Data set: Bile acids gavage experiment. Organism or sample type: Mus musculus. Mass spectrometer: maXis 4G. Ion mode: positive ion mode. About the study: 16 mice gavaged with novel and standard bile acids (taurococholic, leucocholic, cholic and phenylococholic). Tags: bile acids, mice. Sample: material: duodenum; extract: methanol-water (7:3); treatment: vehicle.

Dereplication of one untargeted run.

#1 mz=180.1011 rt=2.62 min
[91.054 25] "C7H7+"; [102.046 13] "C8H6+•"; [103.055 100] "C8H7+"; [104.060 14]; [105.033 4] "C7H5O+"; [115.058 7]; [117.061 5]; [120.081 60] "C8H10N+"; [121.085 7]; [130.066 8]; [146.063 3]; [159.071 5]
Which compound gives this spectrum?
C10H14NO2+; most likely C10H13NO2 as [M+H]+. No structure assigned.
Structure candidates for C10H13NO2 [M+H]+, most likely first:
Methyl l-phenylalaninate, COC(=O)C(N)Cc1ccccc1, p=22%
N-(2-hydroxy-2-phenylethyl)acetamide, CC(=O)NCC(O)c1ccccc1, p=3%
none of these, p=75%

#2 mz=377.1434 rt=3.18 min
[110.072 4]; [129.105 3]; [172.087 42] "C10H10N3+"; [198.065 8]; [200.081 9]; [216.076 30]; [217.081 5]; [243.087 100] "C11H15O6+"; [244.089 12]; [359.131 4]; [377.144 9] "C17H21N4O6+ precursor"
Annotation?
[M+H]+ of C17H20N4O6: Riboflavin, Cc1cc2nc3c(=O)[nH]c(=O)nc-3n(CC(O)C(O)C(O)CO)c2cc1C. Class: Pteridines and derivatives.
Structure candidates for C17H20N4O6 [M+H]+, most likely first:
Riboflavin, Cc1cc2nc3c(=O)[nH]c(=O)nc-3n(CC(O)C(O)C(O)CO)c2cc1C, p=93%
none of these, p=7%

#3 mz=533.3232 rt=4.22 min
[126.021 100]; [147.116 16] "C11H15+"; [159.118 28]; [161.134 22]; [173.132 14] "C13H17+"; [199.147 18]; [208.063 37]; [213.165 14] "C16H21+"; [300.125 14]; [309.256 14]; [319.241 32]; [337.251 98]; [338.254 18]; [355.260 44] "C19H35N2O4+"; [462.267 96] "C26H40NO4S+"; [463.268 27]; [480.276 57] "C26H42NO5S+"; [481.278 17]
What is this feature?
Composition C26H49N2O7S+; not identified further. Class: Steroids and steroid derivatives.

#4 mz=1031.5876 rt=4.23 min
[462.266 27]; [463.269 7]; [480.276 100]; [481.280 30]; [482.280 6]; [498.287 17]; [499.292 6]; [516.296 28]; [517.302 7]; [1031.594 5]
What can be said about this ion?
Composition C52H91N2O14S2+; not identified further. Class: Steroids and steroid derivatives.

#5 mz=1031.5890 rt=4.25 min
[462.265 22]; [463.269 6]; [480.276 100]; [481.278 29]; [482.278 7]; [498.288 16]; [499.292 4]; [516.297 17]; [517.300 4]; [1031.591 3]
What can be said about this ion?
Composition C52H91N2O14S2+; not identified further. Class: Steroids and steroid derivatives.

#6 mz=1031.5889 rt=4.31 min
[462.265 18] "C29H36NO4+"; [463.268 5]; [480.276 100]; [481.279 28]; [482.276 8]; [498.286 20]; [499.289 5]; [516.297 8]; [1031.590 6] "C52H91N2O14S2+ precursor"
Best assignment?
Composition C52H91N2O14S2+; not identified further. Class: Steroids and steroid derivatives.

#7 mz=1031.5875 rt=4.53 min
[461.248 5]; [462.263 25] "C29H36NO4+"; [463.274 6]; [464.279 7] "C29H38NO4+"; [478.262 11]; [479.271 5]; [480.276 96]; [481.281 23]; [482.280 9]; [483.278 5]; [496.270 100]; [497.274 22]; [498.286 44]; [499.287 11]; [501.288 4]; [514.274 5] "C36H36NO2+"; [516.294 15]; [520.268 4]
What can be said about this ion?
Composition C52H91N2O14S2+; not identified further. Class: Steroids and steroid derivatives.

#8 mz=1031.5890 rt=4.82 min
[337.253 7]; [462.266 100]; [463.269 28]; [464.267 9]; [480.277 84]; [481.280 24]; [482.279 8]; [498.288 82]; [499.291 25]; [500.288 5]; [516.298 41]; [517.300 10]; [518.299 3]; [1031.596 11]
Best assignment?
Composition C52H91N2O14S2+; not identified further. Class: Steroids and steroid derivatives.

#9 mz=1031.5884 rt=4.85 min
[337.249 7] "C19H33N2O3+"; [462.266 100]; [463.269 28]; [464.266 9]; [480.276 79]; [481.279 19]; [482.277 6]; [498.288 79]; [499.290 18]; [500.288 7]; [516.297 34]; [517.301 11]; [1031.593 8] "C52H91N2O14S2+ precursor"
Identity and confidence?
Composition C52H91N2O14S2+; not identified further. Class: Steroids and steroid derivatives.

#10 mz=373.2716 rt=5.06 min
[105.070 35] "C8H9+"; [107.086 45] "C8H11+"; [121.101 30] "C9H13+"; [131.088 46]; [133.104 30]; [135.116 50] "C10H15+"; [145.102 48] "C11H13+"; [147.117 66] "C11H15+"; [149.133 32] "C11H17+"; [157.102 48]; [159.118 100] "C12H15+"; [161.131 45]; [173.132 30] "C13H17+"; [175.146 29]; [185.133 52] "C14H17+"; [187.151 32]; [213.162 31]; [355.262 38] "C24H35O2+"
Which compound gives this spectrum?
Composition C24H37O3+; not identified further.
Structure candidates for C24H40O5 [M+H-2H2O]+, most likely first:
1beta,3alpha,7alpha-Trihydroxy-5beta-cholan-24-oic Acid, CC(CCC(=O)O)C1CCC2C3C(O)CC4CC(O)CC(O)C4(C)C3CCC12C, p=7%
cholic acid, CC(CCC(=O)O)C1CCC2C3C(O)CC4CC(O)CCC4(C)C3CC(O)C12C, p=5%
none of these, p=88%

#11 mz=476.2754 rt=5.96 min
[81.073 26]; [93.072 13]; [95.050 12] "C6H7O+"; [95.087 28]; [105.068 11]; [107.088 15]; [109.098 11]; [121.102 25] "C9H13+"; [123.117 10] "C9H15+"; [133.103 11]; [135.121 15]; [145.101 11] "C11H13+"; [147.116 15] "C11H15+"; [304.262 24] "C20H34NO+"; [335.256 100]; [336.259 18]; [337.259 20]; [353.009 12]
Which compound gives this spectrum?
[M+H]+ of LPE 18:3, C23H42NO7P (rule-based lipid annotation).

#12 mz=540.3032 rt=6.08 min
[86.099 9]; [104.108 44] "C5H14NO+"; [121.106 4]; [125.001 6]; [146.982 38] "C2H5NaO4P+"; [164.993 4]; [184.072 100] "C9H12O4+•"; [185.077 3]; [335.256 11] "C19H36NaO3+"; [336.258 3]; [357.240 4]; [481.161 3]; [481.232 90] "C23H39NaO7P+"; [482.234 21]; [483.233 4]; [540.306 5] "C26H48NNaO7P+ precursor"
Best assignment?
Composition C26H48NNaO7P+; not identified further. Class: Glycerophospholipids.

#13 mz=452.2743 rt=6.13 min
[81.070 5] "C6H9+"; [95.091 7]; [104.106 7] "C5H14NO+"; [107.086 5] "C8H11+"; [121.098 4]; [135.116 5]; [137.132 4]; [155.011 3]; [163.149 12] "C12H19+"; [173.021 4]; [180.140 3]; [184.077 7]; [219.216 3]; [237.223 10]; [242.932 3]; [280.264 16] "C18H34NO+"; [311.257 100] "C19H35O3+"; [312.258 36]
Identity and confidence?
Composition C21H43NO7P+; not identified further. Class: Glycerophospholipids.

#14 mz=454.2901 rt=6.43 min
[95.087 11]; [109.101 4] "C8H13+"; [239.234 4]; [257.246 11]; [275.259 7] "C16H35O3+"; [282.277 12]; [313.272 100]; [314.276 27]; [315.281 3]
What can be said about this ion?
LPE 16:0, C21H44NO7P, [M+H]+; lysophosphatidylethanolamine by its class-specific fragments. The spectrum gives chain length, not branching or attachment site.

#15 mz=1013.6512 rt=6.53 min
[104.108 11]; [184.074 38]; [313.272 3]; [454.289 4]; [459.244 13]; [496.337 34]; [497.342 8]; [510.349 3]; [518.321 100] "C24H50NNaO7P+"; [519.322 32]; [520.336 22]; [521.352 6]; [542.319 5]; [546.362 3]; [568.350 3]; [1013.654 20] "C48H100N2NaO14P2+ precursor"
Best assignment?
Composition C48H100N2NaO14P2+; not identified further. Class: Glycerophospholipids.

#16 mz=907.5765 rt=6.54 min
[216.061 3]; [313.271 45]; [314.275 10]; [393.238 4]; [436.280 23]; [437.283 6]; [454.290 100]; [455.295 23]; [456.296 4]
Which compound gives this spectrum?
Composition C42H89N2O14P2+; not identified further. Class: Glycerophospholipids.

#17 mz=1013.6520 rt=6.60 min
[104.108 18] "C5H14NO+"; [459.247 8]; [496.337 6]; [518.320 100]; [519.324 28]; [520.330 6]; [1013.654 24] "C48H100N2NaO14P2+ precursor"
What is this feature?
Composition C48H100N2NaO14P2+; not identified further. Class: Glycerophospholipids.

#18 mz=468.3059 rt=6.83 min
[93.077 4]; [109.102 8] "C8H13+"; [111.116 5] "C8H15+"; [137.062 4]; [140.069 9]; [141.144 7]; [142.026 4] "C2H9NO4P+"; [155.009 17]; [173.024 5]; [194.194 4]; [225.112 5] "C12H17O4+"; [253.254 6] "C17H33O+"; [277.218 6]; [296.292 26]; [297.293 6]; [327.289 100] "C20H39O3+"; [328.289 42]; [329.285 5]
What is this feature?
[M+H]+ of LPE 17:0, C22H46NO7P (rule-based lipid annotation). Branching and the place of the chain on the backbone are not determined.

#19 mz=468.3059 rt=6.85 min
[95.086 3]; [98.984 8] "H4O4P+"; [155.011 5] "C3H8O5P+"; [296.290 26]; [297.289 3]; [327.287 100]; [328.292 18]; [329.292 5]
Which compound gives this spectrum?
Lipid: LPE 17:0 (C22H46NO7P, [M+H]+). Branching and the place of the chain on the backbone are not determined.

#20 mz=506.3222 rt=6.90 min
[86.099 5]; [95.087 6]; [98.985 16] "H4O4P+"; [104.108 42] "C5H14NO+"; [109.103 5]; [121.103 4]; [125.001 10] "C2H6O4P+"; [133.102 3]; [149.131 3]; [155.010 11] "C3H8O5P+"; [173.020 5]; [184.073 100] "C5H15NO4P+"; [258.107 3]; [263.234 5]; [337.272 54] "C21H37O3+"; [365.305 6] "C23H41O3+"
Annotation?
Composition C25H49NO7P+; not identified further. Class: Glycerophospholipids.
